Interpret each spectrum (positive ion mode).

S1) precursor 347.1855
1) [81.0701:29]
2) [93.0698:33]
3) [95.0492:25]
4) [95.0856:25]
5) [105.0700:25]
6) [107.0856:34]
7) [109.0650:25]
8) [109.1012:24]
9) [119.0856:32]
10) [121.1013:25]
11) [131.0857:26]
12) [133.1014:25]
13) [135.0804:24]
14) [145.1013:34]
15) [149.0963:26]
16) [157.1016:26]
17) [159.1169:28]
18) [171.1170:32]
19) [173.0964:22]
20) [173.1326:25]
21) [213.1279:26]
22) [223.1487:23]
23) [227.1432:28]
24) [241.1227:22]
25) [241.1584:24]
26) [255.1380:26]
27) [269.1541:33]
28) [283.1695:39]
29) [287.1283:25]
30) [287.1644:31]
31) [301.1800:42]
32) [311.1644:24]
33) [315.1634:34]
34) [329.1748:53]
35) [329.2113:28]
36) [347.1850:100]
Ion formula C20H27O5+; adduct and structure open. Retention 9.0 min.
Fragment ions: 81.0701 C6H9+; 93.0698 C7H9+; 95.0492 C6H7O+; 95.0856 C7H11+; 105.0700 C8H9+; 107.0856 C8H11+; 109.0650 C7H9O+; 109.1012 C8H13+; 119.0856 C9H11+; 121.1013 C9H13+; 131.0857 C10H11+; 133.1014 C10H13+; 135.0804 C9H11O+; 145.1013 C11H13+; 149.0963 C10H13O+; 157.1016 C12H13+; 159.1169 C12H15+; 171.1170 C13H15+; 173.0964 C12H13O+; 173.1326 C13H17+; 213.1279 C15H17O+; 223.1487 C17H19+; 227.1432 C16H19O+; 241.1227 C16H17O2+; 241.1584 C17H21O+; 255.1380 C17H19O2+ (loss of C3H8O3); 269.1541 C18H21O2+ (loss of C2H6O3); 283.1695 C19H23O2+ (loss of CH2O2 + H2O); 287.1283 C17H19O4+ (loss of C3H8O); 287.1644 C18H23O3+ (loss of C2H4O2); 301.1800 C19H25O3+ (loss of CH2O2); 311.1644 C20H23O3+ (loss of 2 H2O); 329.1748 C20H25O4+ (loss of H2O); 347.1850 C20H27O5+ (precursor)

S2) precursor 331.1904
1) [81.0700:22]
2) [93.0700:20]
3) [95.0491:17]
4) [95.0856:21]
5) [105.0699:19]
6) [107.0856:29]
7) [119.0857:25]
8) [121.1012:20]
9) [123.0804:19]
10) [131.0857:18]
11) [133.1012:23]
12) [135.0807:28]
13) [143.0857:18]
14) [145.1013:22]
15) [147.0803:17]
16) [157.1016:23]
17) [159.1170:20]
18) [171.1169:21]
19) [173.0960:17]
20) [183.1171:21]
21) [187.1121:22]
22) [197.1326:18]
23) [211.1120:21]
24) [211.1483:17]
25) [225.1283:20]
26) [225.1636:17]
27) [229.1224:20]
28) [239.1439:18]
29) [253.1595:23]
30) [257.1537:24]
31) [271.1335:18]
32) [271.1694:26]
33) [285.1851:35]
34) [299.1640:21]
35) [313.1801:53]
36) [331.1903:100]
Ion formula C20H27O4+; adduct and structure open. Retention 9.0 min.
Fragment ions: 81.0700 C6H9+; 93.0700 C7H9+; 95.0491 C6H7O+; 95.0856 C7H11+; 105.0699 C8H9+; 107.0856 C8H11+; 119.0857 C9H11+; 121.1012 C9H13+; 123.0804 C8H11O+; 131.0857 C10H11+; 133.1012 C10H13+; 135.0807 C9H11O+; 143.0857 C11H11+; 145.1013 C11H13+; 147.0803 C10H11O+; 157.1016 C12H13+; 159.1170 C12H15+; 171.1169 C13H15+; 173.0960 C12H13O+; 183.1171 C14H15+; 187.1121 C13H15O+; 197.1326 C15H17+; 211.1120 C15H15O+; 211.1483 C16H19+; 225.1283 C16H17O+; 225.1636 C17H21+; 229.1224 C15H17O2+; 239.1439 C17H19O+ (loss of C3H8O3); 253.1595 C18H21O+ (loss of C2H6O3); 257.1537 C17H21O2+ (loss of C3H6O2); 271.1335 C17H19O3+ (loss of C3H8O); 271.1694 C18H23O2+ (loss of C2H4O2); 285.1851 C19H25O2+ (loss of CH2O2); 299.1640 C19H23O3+ (loss of CH4O); 313.1801 C20H25O3+ (loss of H2O); 331.1903 C20H27O4+ (precursor)

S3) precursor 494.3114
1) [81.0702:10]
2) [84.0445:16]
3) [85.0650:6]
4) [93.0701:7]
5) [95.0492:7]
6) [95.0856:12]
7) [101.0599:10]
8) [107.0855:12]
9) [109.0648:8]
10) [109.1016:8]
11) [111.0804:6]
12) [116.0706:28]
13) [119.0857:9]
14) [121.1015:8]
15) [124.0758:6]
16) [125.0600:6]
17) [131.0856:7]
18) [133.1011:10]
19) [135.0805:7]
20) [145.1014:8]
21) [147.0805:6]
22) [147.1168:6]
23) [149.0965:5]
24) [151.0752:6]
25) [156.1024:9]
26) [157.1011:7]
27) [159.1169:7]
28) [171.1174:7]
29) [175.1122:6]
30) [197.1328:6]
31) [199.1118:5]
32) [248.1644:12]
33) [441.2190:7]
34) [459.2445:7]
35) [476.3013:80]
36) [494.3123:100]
Ion formula C27H44NO7+; adduct and structure open. Retention 9.0 min.
Fragment ions: 81.0702 C6H9+; 84.0445 C4H6NO+; 85.0650 C5H9O+; 93.0701 C7H9+; 95.0492 C6H7O+; 95.0856 C7H11+; 101.0599 C5H9O2+; 107.0855 C8H11+; 109.0648 C7H9O+; 109.1016 C8H13+; 111.0804 C7H11O+; 116.0706 C5H10NO2+; 119.0857 C9H11+; 121.1015 C9H13+; 124.0758 C7H10NO+; 125.0600 C7H9O2+; 131.0856 C10H11+; 133.1011 C10H13+; 135.0805 C9H11O+; 145.1014 C11H13+; 147.0805 C10H11O+; 147.1168 C11H15+; 149.0965 C10H13O+; 151.0752 C9H11O2+; 156.1024 C8H14NO2+; 157.1011 C12H13+; 159.1169 C12H15+; 171.1174 C13H15+; 175.1122 C12H15O+; 197.1328 C15H17+; 199.1118 C14H15O+; 248.1644 C15H22NO2+; 476.3013 C27H42NO6+ (loss of H2O); 494.3123 C27H44NO7+ (precursor)

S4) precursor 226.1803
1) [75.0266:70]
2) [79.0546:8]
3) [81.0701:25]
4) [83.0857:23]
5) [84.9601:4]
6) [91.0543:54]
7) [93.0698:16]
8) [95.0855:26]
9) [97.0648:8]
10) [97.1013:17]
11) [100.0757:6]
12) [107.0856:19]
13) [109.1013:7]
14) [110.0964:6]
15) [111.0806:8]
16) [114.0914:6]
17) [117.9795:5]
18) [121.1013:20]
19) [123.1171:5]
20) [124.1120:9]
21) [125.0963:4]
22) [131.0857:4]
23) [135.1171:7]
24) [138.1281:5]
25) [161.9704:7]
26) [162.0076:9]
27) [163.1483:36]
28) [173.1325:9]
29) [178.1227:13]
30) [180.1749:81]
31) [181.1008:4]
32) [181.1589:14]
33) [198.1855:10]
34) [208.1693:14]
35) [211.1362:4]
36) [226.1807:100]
Ion formula C13H24NO2+; adduct and structure open. Retention 9.2 min.
Possible structures (probability): 13-amino-13-oxotridecanoic acid, NC(=O)CCCCCCCCCCCC(=O)O as [M+H-H2O]+ (in silico), p=0.07; 12-cyanododecanoic acid, N#CCCCCCCCCCCCC(=O)O as [M+H]+, p=0.04; none of these, p=0.89
Fragment ions: 79.0546 C6H7+; 81.0701 C6H9+; 83.0857 C6H11+; 91.0543 C7H7+; 93.0698 C7H9+; 95.0855 C7H11+; 97.0648 C6H9O+; 97.1013 C7H13+; 100.0757 C5H10NO+; 107.0856 C8H11+; 109.1013 C8H13+; 110.0964 C7H12N+; 111.0806 C7H11O+; 114.0914 C6H12NO+; 121.1013 C9H13+; 123.1171 C9H15+; 124.1120 C8H14N+; 125.0963 C8H13O+; 131.0857 C10H11+ (loss of C3H13NO2); 135.1171 C10H15+ (loss of C3H9NO2); 138.1281 C9H16N+ (loss of C4H8O2); 163.1483 C12H19+ (loss of CH5NO2); 173.1325 C13H17+ (loss of 2 H2O + NH3); 178.1227 C11H16NO+ (loss of C2H8O); 180.1749 C12H22N+ (loss of CH2O2); 181.1589 C12H21O+ (loss of CH3NO); 198.1855 C12H24NO+ (loss of CO); 208.1693 C13H22NO+ (loss of H2O); 226.1807 C13H24NO2+ (precursor)

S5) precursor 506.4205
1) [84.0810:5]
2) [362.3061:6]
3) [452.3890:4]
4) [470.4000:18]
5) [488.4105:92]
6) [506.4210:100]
Ion formula C31H56NO4+; adduct and structure open. Retention 9.3 min.
Fragment ions: 84.0810 C5H10N+; 362.3061 C23H40NO2+; 452.3890 C31H50NO+ (loss of 3 H2O); 470.4000 C31H52NO2+ (loss of 2 H2O); 488.4105 C31H54NO3+ (loss of H2O); 506.4210 C31H56NO4+ (precursor)

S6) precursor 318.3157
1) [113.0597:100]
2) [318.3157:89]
Unassigned. Retention 9.5 min.

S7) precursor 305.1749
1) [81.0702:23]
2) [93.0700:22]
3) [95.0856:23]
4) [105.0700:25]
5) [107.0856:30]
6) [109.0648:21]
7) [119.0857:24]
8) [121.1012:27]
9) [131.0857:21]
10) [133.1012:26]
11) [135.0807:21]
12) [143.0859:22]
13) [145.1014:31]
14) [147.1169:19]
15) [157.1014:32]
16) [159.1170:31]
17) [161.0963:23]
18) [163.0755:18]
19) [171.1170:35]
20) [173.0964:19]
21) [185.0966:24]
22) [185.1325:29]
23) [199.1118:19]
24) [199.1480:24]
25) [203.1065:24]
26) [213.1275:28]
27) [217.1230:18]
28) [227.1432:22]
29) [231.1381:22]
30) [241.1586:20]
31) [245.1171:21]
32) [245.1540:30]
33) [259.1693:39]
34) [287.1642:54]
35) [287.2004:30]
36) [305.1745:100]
Ion formula C18H25O4+; adduct and structure open. Retention 9.0 min.
Fragment ions: 81.0702 C6H9+; 93.0700 C7H9+; 95.0856 C7H11+; 105.0700 C8H9+; 107.0856 C8H11+; 109.0648 C7H9O+; 119.0857 C9H11+; 121.1012 C9H13+; 131.0857 C10H11+; 133.1012 C10H13+; 135.0807 C9H11O+; 143.0859 C11H11+; 145.1014 C11H13+; 147.1169 C11H15+; 157.1014 C12H13+; 159.1170 C12H15+; 161.0963 C11H13O+; 163.0755 C10H11O2+; 171.1170 C13H15+; 173.0964 C12H13O+; 185.0966 C13H13O+; 185.1325 C14H17+; 199.1118 C14H15O+; 199.1480 C15H19+; 203.1065 C13H15O2+; 213.1275 C15H17O+ (loss of C3H8O3); 217.1230 C14H17O2+ (loss of C4H8O2); 227.1432 C16H19O+ (loss of C2H6O3); 231.1381 C15H19O2+ (loss of C3H6O2); 241.1586 C17H21O+ (loss of CH2O2 + H2O); 245.1171 C15H17O3+ (loss of C3H8O); 245.1540 C16H21O2+ (loss of C2H4O2); 259.1693 C17H23O2+ (loss of CH2O2); 287.1642 C18H23O3+ (loss of H2O); 305.1745 C18H25O4+ (precursor)

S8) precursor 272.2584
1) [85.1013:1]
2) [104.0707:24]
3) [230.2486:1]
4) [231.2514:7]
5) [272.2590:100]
Ion formula C16H34NO2+; adduct and structure open. Retention 9.1 min.
Possible structures for C16H33NO2 [M+H]+ (probability): 2-(Dodecyldimethylammonio)acetate, CCCCCCCCCCCC[N+](C)(C)CC(=O)[O-], p=0.40; none of these, p=0.60
Fragment ions: 85.1013 C6H13+; 104.0707 C4H10NO2+; 230.2486 C14H32NO+ (loss of C2H2O); 272.2590 C16H34NO2+ (precursor)

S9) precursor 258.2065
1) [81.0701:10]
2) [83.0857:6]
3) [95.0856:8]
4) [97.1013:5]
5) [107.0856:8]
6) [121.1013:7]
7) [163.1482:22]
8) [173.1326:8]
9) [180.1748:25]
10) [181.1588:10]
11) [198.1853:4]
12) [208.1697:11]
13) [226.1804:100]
Ion formula C14H28NO3+; adduct and structure open. Retention 9.2 min.
Fragment ions: 81.0701 C6H9+; 83.0857 C6H11+; 95.0856 C7H11+; 97.1013 C7H13+; 107.0856 C8H11+; 121.1013 C9H13+; 163.1482 C12H19+ (loss of C2H9NO3); 173.1326 C13H17+ (loss of CH11NO3); 180.1748 C12H22N+ (loss of C2H6O3); 181.1588 C12H21O+ (loss of C2H7NO2); 198.1853 C12H24NO+ (loss of C2H4O2); 208.1697 C13H22NO+ (loss of CH6O2); 226.1804 C13H24NO2+ (loss of CH4O)

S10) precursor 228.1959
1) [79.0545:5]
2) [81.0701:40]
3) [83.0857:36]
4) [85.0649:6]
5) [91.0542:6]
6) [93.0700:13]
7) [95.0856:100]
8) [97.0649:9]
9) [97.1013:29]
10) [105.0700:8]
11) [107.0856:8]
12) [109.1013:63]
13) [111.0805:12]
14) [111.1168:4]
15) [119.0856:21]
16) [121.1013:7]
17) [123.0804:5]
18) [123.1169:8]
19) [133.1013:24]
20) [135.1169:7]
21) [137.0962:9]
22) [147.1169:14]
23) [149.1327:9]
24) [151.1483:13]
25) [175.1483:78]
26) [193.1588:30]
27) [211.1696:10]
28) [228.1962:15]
Ion formula C13H26NO2+; adduct and structure open. Class: Fatty Acyls. Retention 9.4 min.
Fragment ions: 79.0545 C6H7+; 81.0701 C6H9+; 83.0857 C6H11+; 85.0649 C5H9O+; 91.0542 C7H7+; 93.0700 C7H9+; 95.0856 C7H11+; 97.0649 C6H9O+; 97.1013 C7H13+; 105.0700 C8H9+; 107.0856 C8H11+; 109.1013 C8H13+; 111.0805 C7H11O+; 111.1168 C8H15+; 119.0856 C9H11+; 121.1013 C9H13+; 123.0804 C8H11O+; 123.1169 C9H15+; 133.1013 C10H13+ (loss of C3H13NO2); 135.1169 C10H15+ (loss of C3H11NO2); 147.1169 C11H15+ (loss of C2H11NO2); 149.1327 C11H17+ (loss of C2H9NO2); 151.1483 C11H19+ (loss of C2H7NO2); 175.1483 C13H19+ (loss of 2 H2O + NH3); 193.1588 C13H21O+ (loss of H2O + NH3); 211.1696 C13H23O2+ (loss of NH3); 228.1962 C13H26NO2+ (precursor)

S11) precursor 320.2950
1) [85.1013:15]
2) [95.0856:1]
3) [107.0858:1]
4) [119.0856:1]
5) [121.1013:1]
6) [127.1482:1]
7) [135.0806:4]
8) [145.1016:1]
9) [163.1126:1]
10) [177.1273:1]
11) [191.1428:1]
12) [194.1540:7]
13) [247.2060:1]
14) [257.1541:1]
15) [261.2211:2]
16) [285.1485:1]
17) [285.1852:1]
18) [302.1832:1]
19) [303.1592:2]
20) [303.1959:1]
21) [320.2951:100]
Ion formula C21H38NO+; adduct and structure open. Retention 9.3 min.
Fragment ions: 85.1013 C6H13+; 95.0856 C7H11+; 107.0858 C8H11+; 119.0856 C9H11+; 121.1013 C9H13+; 127.1482 C9H19+; 135.0806 C9H11O+; 145.1016 C11H13+; 163.1126 C11H15O+; 177.1273 C12H17O+; 191.1428 C13H19O+; 194.1540 C12H20NO+; 247.2060 C17H27O+ (loss of C4H11N); 261.2211 C18H29O+ (loss of C3H9N); 320.2951 C21H38NO+ (precursor)

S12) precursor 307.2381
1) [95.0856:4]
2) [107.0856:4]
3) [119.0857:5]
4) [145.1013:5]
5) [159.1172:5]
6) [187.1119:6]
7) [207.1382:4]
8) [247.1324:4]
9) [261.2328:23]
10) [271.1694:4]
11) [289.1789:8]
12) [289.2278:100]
Not annotated. Retention 9.0 min.

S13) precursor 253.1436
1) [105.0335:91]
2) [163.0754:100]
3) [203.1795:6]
C14H21O4+; most likely C14H20O4 as [M+H]+. No structure assigned. Retention 9.5 min.
Possible structures for C14H20O4 [M+H]+ (probability): 1-(1-methoxypropan-2-yloxy)propan-2-yl benzoate, COCC(C)OCC(C)OC(=O)c1ccccc1, p=0.09; 3-(3-methoxypropoxy)propyl benzoate, COCCCOCCCOC(=O)c1ccccc1, p=0.07; 2-(2-methoxypropoxy)propyl benzoate, COC(C)COC(C)COC(=O)c1ccccc1, p=0.05; none of these, p=0.79
Fragment ions: 105.0335 C7H5O+; 163.0754 C10H11O2+ (loss of C4H10O2)

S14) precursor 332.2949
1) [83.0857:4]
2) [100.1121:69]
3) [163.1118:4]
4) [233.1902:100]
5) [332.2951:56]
C22H38NO+; most likely C22H37NO as [M+H]+. No structure assigned. Retention 9.4 min.
Fragment ions: 83.0857 C6H11+; 100.1121 C6H14N+; 163.1118 C11H15O+; 233.1902 C16H25O+ (loss of C6H13N); 332.2951 C22H38NO+ (precursor)

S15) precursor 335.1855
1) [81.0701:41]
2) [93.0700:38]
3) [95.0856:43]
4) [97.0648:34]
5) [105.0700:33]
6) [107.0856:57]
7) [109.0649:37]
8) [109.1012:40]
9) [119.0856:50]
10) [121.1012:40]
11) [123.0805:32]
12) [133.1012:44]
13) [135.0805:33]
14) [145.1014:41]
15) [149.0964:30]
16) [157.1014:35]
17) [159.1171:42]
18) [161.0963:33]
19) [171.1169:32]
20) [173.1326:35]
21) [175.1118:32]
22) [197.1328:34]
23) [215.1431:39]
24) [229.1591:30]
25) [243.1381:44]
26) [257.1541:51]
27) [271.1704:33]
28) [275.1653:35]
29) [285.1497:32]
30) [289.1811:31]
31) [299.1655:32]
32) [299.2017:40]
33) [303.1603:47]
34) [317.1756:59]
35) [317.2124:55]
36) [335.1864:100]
Ion formula C19H27O5+; adduct and structure open. Retention 8.9 min.
Fragment ions: 81.0701 C6H9+; 93.0700 C7H9+; 95.0856 C7H11+; 97.0648 C6H9O+; 105.0700 C8H9+; 107.0856 C8H11+; 109.0649 C7H9O+; 109.1012 C8H13+; 119.0856 C9H11+; 121.1012 C9H13+; 123.0805 C8H11O+; 133.1012 C10H13+; 135.0805 C9H11O+; 145.1014 C11H13+; 149.0964 C10H13O+; 157.1014 C12H13+; 159.1171 C12H15+; 161.0963 C11H13O+; 171.1169 C13H15+; 173.1326 C13H17+; 175.1118 C12H15O+; 197.1328 C15H17+; 215.1431 C15H19O+; 229.1591 C16H21O+; 243.1381 C16H19O2+ (loss of C3H8O3); 257.1541 C17H21O2+ (loss of C2H6O3); 271.1704 C18H23O2+ (loss of CH2O2 + H2O); 275.1653 C17H23O3+ (loss of C2H4O2); 285.1497 C18H21O3+ (loss of CH6O2); 289.1811 C18H25O3+ (loss of CH2O2); 303.1603 C18H23O4+ (loss of CH4O); 317.1756 C19H25O4+ (loss of H2O); 335.1864 C19H27O5+ (precursor)

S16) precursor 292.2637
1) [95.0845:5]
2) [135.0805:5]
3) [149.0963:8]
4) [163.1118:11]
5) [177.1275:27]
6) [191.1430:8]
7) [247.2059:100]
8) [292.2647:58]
Ion formula C19H34NO+; adduct and structure open. Retention 8.9 min.
Fragment ions: 135.0805 C9H11O+; 149.0963 C10H13O+; 163.1118 C11H15O+; 177.1275 C12H17O+; 191.1430 C13H19O+; 247.2059 C17H27O+ (loss of C2H7N); 292.2647 C19H34NO+ (precursor)

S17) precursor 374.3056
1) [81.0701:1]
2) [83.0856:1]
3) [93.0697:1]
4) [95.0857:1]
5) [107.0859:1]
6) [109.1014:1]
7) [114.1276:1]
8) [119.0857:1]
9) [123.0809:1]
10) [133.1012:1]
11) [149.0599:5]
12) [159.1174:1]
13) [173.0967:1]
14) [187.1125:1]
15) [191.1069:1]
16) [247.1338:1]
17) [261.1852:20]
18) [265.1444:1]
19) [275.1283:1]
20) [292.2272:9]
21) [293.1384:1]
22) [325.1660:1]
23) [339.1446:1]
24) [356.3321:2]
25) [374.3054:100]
Ion formula C24H40NO2+; adduct and structure open. Retention 9.5 min.
Fragment ions: 81.0701 C6H9+; 83.0856 C6H11+; 93.0697 C7H9+; 95.0857 C7H11+; 107.0859 C8H11+; 109.1014 C8H13+; 114.1276 C7H16N+; 119.0857 C9H11+; 123.0809 C8H11O+; 133.1012 C10H13+; 149.0599 C9H9O2+; 159.1174 C12H15+; 173.0967 C12H13O+; 187.1125 C13H15O+; 191.1069 C12H15O2+; 261.1852 C17H25O2+; 292.2272 C18H30NO2+ (loss of C6H10); 374.3054 C24H40NO2+ (precursor)

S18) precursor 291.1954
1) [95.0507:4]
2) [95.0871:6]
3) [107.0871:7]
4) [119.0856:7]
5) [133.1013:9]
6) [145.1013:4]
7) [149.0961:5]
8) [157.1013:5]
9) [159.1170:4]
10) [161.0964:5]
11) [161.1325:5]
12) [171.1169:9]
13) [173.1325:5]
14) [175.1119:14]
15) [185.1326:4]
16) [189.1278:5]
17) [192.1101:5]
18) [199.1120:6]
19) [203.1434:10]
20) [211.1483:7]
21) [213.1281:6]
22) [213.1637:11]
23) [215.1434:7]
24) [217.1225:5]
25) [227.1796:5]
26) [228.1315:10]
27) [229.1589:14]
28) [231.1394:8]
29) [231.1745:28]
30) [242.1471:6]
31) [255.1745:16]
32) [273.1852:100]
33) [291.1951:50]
C18H27O3+; most likely C18H26O3 as [M+H]+. No structure assigned. Retention 9.3 min.
Fragment ions: 119.0856 C9H11+; 133.1013 C10H13+; 145.1013 C11H13+; 149.0961 C10H13O+; 157.1013 C12H13+; 159.1170 C12H15+; 161.0964 C11H13O+; 161.1325 C12H17+; 171.1169 C13H15+; 173.1325 C13H17+; 175.1119 C12H15O+; 185.1326 C14H17+; 189.1278 C13H17O+; 203.1434 C14H19O+ (loss of C4H8O2); 211.1483 C16H19+ (loss of C2H8O3); 213.1281 C15H17O+ (loss of C3H10O2); 213.1637 C16H21+ (loss of C2H6O3); 215.1434 C15H19O+ (loss of C3H8O2); 217.1225 C14H17O2+ (loss of C4H10O); 227.1796 C17H23+ (loss of CH2O2 + H2O); 229.1589 C16H21O+ (loss of C2H6O2); 231.1745 C16H23O+ (loss of C2H4O2); 255.1745 C18H23O+ (loss of 2 H2O); 273.1852 C18H25O2+ (loss of H2O); 291.1951 C18H27O3+ (precursor)

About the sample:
Source given for the study: environmental samples
Mass spectrometer: Q Exactive
Preparation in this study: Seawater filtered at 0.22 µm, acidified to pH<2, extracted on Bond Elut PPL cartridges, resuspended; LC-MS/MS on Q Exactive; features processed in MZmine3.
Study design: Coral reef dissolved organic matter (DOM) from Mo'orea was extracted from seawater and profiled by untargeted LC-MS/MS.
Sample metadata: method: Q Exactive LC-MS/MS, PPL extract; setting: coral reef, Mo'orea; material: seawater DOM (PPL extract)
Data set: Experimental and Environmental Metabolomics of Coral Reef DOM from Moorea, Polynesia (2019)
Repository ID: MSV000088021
